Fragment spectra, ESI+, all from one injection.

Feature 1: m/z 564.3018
large	201.1121 [C10H17O4+]
medium	111.0441 [C6H7O2+] 143.0704 [C7H11O3+] 387.2016 [C19H31O8+ (C7H15NO4 lost)]
small	83.0493 [C5H7O+] 97.0649 115.0754 [C6H11O2+] 129.0546 [C6H9O3+] 161.0811 [C7H13O4+] 169.0860 [C9H13O3+] 227.1260
Assignment: Ion formula C26H46NO12+; adduct and structure open. Likely class: Carboxylic acids and derivatives. RT 10.0 min.

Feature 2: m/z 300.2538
large	103.0754 [C5H11O2+ (C12H23NO lost)] 109.1012 [C8H13+ (C9H21NO3 lost)] 127.1118 [C8H15O+ (C9H19NO2 lost)] 139.1117 [C9H15O+ (C8H19NO2 lost)] 156.1384 [C9H18NO+ (C8H16O2 lost)] 172.1332 [C9H18NO2+ (C8H16O lost)] 173.1174 [C9H17O3+ (C8H17N lost)]
medium	81.0700 [C6H9+] 91.0544 [C7H7+] 93.0699 [C7H9+] 95.0856 [C7H11+] 97.1013 [C7H13+] 111.1171 [C8H15+ (C9H19NO3 lost)] 121.1012 [C9H13+ (C8H21NO3 lost)] 123.1167 [C9H15+ (C8H19NO3 lost)] 155.1066 [C9H15O2+ (C8H19NO lost)] 167.1068 174.1489 [C9H20NO2+ (C8H14O lost)] 181.1223 251.1641 283.2269 [C17H31O3+ (NH3 lost)] 300.2553 [C17H34NO3+ precursor]
small	83.0857 [C6H11+] 87.0441 [C4H7O2+] 89.0599 97.0649 [C6H9O+] 100.0759 [C5H10NO+] 107.0853 [C8H11+ (C9H23NO3 lost)] 119.0856 [C9H11+ (C8H23NO3 lost)] 121.0650 [C8H9O+ (C9H25NO2 lost)] 137.0963 [C9H13O+ (C8H21NO2 lost)] 223.1690 [C14H23O2+ (C3H11NO lost)] 233.1534 254.1992 269.1749 283.1909
Assignment: Ion formula C17H34NO3+; adduct and structure open. RT 10.1 min.

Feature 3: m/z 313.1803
large	185.0962 [C13H13O+ (C7H12O2 lost)] 313.1793 [C20H25O3+ precursor]
medium	95.0855 [C7H11+] 197.0964 [C14H13O+ (C6H12O2 lost)] 211.1118 [C15H15O+ (C5H10O2 lost)] 267.1744 [C19H23O+ (CH2O2 lost)]
small	81.0702 [C6H9+] 83.0858 [C6H11+] 91.0543 [C7H7+] 93.0700 [C7H9+] 97.0648 105.0700 [C8H9+] 107.0856 [C8H11+] 109.1013 [C8H13+] 119.0857 [C9H11+ (C11H14O3 lost)] 121.1013 [C9H13+ (C11H12O3 lost)] 123.0804 [C8H11O+ (C12H14O2 lost)] 125.0963 131.0854 [C10H11+ (C10H14O3 lost)] 133.1016 [C10H13+ (C10H12O3 lost)] 135.0807 [C9H11O+ (C11H14O2 lost)] 135.1169 143.0859 [C11H11+ (C9H14O3 lost)] 145.0648 [C10H9O+ (C10H16O2 lost)] 145.1010 [C11H13+ (C9H12O3 lost)] 147.1167 157.1014 [C12H13+ (C8H12O3 lost)] 161.1328 171.0802 171.1163 [C13H15+ (C7H10O3 lost)] 197.1329 253.1594 [C18H21O+ (C2H4O2 lost)] 277.2158 295.1331 295.1689 [C20H23O2+ (H2O lost)] 295.2267
Assignment: Ion formula C20H25O3+; adduct and structure open. RT 10.1 min.

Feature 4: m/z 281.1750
large	153.0547 [C8H9O3+ (C8H16O lost)]
medium	111.0441 [C6H7O2+ (C10H18O2 lost)] 125.0597 [C7H9O2+ (C9H16O2 lost)]
small	93.0335 [C6H5O+ (C10H20O3 lost)] 105.0699 111.1168 [C8H15+ (C8H10O4 lost)] 129.1274 137.0597 [C8H9O2+ (C8H16O2 lost)]
Assignment: C16H25O4+; most likely C16H24O4 as [M+H]+. No structure assigned. RT 10.1 min.

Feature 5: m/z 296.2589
large	90.0914 91.0543 [C7H7+] 95.0856 [C7H11+] 296.2593 [C18H34NO2+ precursor]
medium	81.0701 [C6H9+] 86.0965 93.0700 [C7H9+] 105.0700 [C8H9+ (C10H25NO2 lost)] 107.0857 [C8H11+ (C10H23NO2 lost)] 109.1013 [C8H13+ (C10H21NO2 lost)] 119.0857 [C9H11+ (C9H23NO2 lost)] 121.1015 [C9H13+ (C9H21NO2 lost)] 123.1168 [C9H15+ (C9H19NO2 lost)] 149.1328 [C11H17+ (C7H17NO2 lost)] 150.1366 163.0755 191.0704 226.2166 [C14H28NO+ (C4H6O lost)] 247.1335 279.2320 [C18H31O2+ (NH3 lost)]
small	79.0544 [C6H7+] 83.0859 [C6H11+] 88.0759 97.0649 [C6H9O+ (C12H25NO lost)] 131.0857 [C10H11+ (C8H23NO2 lost)] 133.1014 [C10H13+ (C8H21NO2 lost)] 135.0804 [C9H11O+ (C9H23NO lost)] 135.1169 [C10H15+ (C8H19NO2 lost)] 137.0965 [C9H13O+ (C9H21NO lost)] 137.1328 [C10H17+ (C8H17NO2 lost)] 145.1015 [C11H13+ (C7H21NO2 lost)] 147.1163 [C11H15+ (C7H19NO2 lost)] 161.1331 [C12H17+ (C6H17NO2 lost)] 229.1223 251.2360 261.1802
Assignment: Ion formula C18H34NO2+; adduct and structure open. RT 10.1 min.

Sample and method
Source given for the study: environmental samples
Acquired on: Q Exactive
Preparation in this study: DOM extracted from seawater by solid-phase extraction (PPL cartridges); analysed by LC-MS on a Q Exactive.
Extract: solid-phase extraction (PPL)
Method: Q Exactive LC-MS
Setting: coral reef
Material: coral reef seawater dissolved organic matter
Title: DOM - Curacao Coral Reef
Tags: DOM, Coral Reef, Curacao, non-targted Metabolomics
